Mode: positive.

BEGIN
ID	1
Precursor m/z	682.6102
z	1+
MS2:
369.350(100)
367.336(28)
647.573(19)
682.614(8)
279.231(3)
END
[M+NH4]+ of CE 18:2;O, C45H76O3. Retention time: 555 s.

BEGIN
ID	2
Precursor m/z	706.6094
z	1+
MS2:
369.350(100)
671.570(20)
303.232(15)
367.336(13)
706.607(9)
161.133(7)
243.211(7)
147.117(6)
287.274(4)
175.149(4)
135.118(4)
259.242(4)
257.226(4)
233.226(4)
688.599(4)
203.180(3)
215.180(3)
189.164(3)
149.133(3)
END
[M+NH4]+ of CE 20:4;O, C47H76O3. Retention time: 555 s.

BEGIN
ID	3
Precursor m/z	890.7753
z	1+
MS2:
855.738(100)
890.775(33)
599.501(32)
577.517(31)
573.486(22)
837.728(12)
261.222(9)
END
Likely formula C55H100O7 ([M+NH4]+, ion C55H104NO7+). Likely class: Glycerolipids. Retention time: 562 s.

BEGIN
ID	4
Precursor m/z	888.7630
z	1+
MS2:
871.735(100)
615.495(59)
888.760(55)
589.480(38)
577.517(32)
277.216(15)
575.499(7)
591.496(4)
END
Likely formula C55H98O7 ([M+NH4]+, ion C55H102NO7+). Likely class: Glycerolipids. Retention time: 570 s.

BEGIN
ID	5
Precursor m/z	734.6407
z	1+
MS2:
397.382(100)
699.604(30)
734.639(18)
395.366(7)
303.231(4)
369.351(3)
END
Likely formula C49H80O3 ([M+NH4]+, ion C49H84NO3+). Likely class: Steroids and steroid derivatives. Retention time: 575 s.
Ranked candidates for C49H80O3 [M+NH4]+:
- 0.06 CCCCCC=CCC=CCC=CC=CC(O)CCCC(=O)OC1CCC2(C)C(=CCC3C2CCC2(C)C(C(C)CCC(CC)C(C)C)CCC32)C1 (in silico)
- 0.04 CCCCCC(O)C=CC=CCC=CCC=CCCCC(=O)OC1CCC2(C)C(=CCC3C2CCC2(C)C(C(C)CCC(CC)C(C)C)CCC32)C1 (in silico)
- 0.90 other

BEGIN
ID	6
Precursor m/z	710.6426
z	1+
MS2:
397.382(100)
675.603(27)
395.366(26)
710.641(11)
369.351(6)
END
Likely formula C47H80O3 ([M+NH4]+, ion C47H84NO3+). Retention time: 577 s.
Ranked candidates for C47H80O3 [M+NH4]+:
- 0.07 CCC=CCC=CCC=CCCCCCCCC(=O)OC1(O)CCCC2CCC3C4CCC(C(C)CCC(CC)C(C)C)C4(C)CCC3C21C
- 0.06 CCCCCC=CC=CC(O)CCCCCCCC(=O)OC1CCC2(C)C(=CCC3C2CCC2(C)C(C(C)CCC(CC)C(C)C)CCC32)C1 (in silico)
- 0.05 CCCCCC(O)C=CC=CCCCCCCCC(=O)OC1CCC2(C)C(=CCC3C2CCC2(C)C(C(C)CCC(CC)C(C)C)CCC32)C1 (in silico)
- 0.04 CCCCCC1OC1CC=CCCCCCCCC(=O)OC1CCC2(C)C(=CCC3C2CCC2(C)C(C(C)CCC(CC)C(C)C)CCC32)C1 (in silico)
- 0.78 other

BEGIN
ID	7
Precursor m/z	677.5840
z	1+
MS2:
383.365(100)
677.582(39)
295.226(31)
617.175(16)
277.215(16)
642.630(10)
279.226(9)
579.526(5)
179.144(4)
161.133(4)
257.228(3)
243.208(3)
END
Likely formula C46H76O3 ([M+H]+, ion C46H77O3+). Likely class: Steroids and steroid derivatives. Retention time: 580 s.
Ranked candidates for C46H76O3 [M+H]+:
- 0.07 CCCCCc1oc(CCCCCCC(=O)OC2CCC3(C)C(=CCC4C3CCC3(C)C(C(C)CCCCC(C)C)CCC43)C2)c(C)c1C (in silico)
- 0.03 CCCCCC(=O)C=CC=CCCCCCCCC(=O)OC1CCC2(C)C(=CCC3C2CCC2(C)C(C(C)CCCCC(C)C)CCC32)C1 (in silico)
- 0.90 other

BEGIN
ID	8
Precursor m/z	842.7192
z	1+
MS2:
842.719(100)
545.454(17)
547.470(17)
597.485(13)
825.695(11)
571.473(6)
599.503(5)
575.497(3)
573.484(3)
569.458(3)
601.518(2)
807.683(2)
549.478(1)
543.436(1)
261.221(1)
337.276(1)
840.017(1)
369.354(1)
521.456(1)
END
triacylglycerol; TG 50:5; C53H92O6; [M+NH4]+. Retention time: 588 s.

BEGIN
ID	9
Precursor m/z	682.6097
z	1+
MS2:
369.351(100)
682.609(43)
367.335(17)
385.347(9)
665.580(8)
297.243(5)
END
[M+NH4]+ of CE 18:2;O, C45H76O3. Retention time: 595 s.

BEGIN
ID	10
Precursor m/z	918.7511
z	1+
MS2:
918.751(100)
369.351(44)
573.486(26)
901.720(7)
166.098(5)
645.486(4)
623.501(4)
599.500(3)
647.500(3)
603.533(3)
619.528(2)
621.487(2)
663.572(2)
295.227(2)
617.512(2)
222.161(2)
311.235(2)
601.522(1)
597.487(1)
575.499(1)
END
Level 3: TG 56:9 | C59H96O6 | [M+NH4]+. Retention time: 596 s.

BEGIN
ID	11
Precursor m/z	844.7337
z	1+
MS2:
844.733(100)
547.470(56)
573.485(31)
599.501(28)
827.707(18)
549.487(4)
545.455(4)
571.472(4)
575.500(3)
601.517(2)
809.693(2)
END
Level 3: TG 50:4 | C53H94O6 | [M+NH4]+. Retention time: 597 s.

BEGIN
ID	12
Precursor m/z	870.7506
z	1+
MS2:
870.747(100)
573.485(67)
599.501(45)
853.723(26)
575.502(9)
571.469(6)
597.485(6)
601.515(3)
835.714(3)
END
[M+NH4]+ of TG 52:5, C55H96O6 (rule-based lipid annotation). Retention time: 600 s.

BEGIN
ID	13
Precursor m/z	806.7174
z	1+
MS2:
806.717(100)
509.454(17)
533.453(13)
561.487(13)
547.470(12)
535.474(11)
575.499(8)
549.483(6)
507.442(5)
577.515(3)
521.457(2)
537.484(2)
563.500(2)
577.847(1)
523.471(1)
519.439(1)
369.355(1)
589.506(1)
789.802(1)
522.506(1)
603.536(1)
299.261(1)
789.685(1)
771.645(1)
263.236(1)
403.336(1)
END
Level 3: TG 47:2 | C50H92O6 | [M+NH4]+. Retention time: 602 s.

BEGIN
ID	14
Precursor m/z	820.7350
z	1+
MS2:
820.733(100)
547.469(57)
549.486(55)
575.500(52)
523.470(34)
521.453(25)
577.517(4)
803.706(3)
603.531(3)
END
Level 3: TG 48:2 | C51H94O6 | [M+NH4]+. Retention time: 607 s.

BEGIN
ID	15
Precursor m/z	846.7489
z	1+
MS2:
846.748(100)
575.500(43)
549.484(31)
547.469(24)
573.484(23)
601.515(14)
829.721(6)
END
Lipid: TG 50:3 (C53H96O6, [M+NH4]+). Retention time: 608 s.

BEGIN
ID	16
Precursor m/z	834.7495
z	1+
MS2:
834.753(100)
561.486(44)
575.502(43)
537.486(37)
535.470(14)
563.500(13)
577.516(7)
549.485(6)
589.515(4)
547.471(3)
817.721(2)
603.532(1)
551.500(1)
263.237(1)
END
triacylglycerol; TG 49:2; C52H96O6; [M+NH4]+. Retention time: 617 s.

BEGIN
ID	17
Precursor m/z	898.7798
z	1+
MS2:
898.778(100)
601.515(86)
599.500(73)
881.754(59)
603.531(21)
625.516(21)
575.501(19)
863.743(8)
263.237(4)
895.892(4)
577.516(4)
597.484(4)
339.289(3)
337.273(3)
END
Lipid: TG 54:5 (C57H100O6, [M+NH4]+). Retention time: 618 s.

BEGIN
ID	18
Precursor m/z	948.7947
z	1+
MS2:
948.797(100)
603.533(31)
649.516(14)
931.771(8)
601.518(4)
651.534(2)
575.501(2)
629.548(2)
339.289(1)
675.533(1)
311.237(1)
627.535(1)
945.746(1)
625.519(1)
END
Level 3: TG 58:8 | C61H102O6 | [M+NH4]+. Retention time: 619 s.

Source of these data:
Source: Rattus norvegicus
Feeding state: Fast
Genotype: high capacity runner
Treatment: caloric restriction 40%
Method: reversed phase LC-QTOF
Material: plasma
Time: 52 weeks of diet
Study: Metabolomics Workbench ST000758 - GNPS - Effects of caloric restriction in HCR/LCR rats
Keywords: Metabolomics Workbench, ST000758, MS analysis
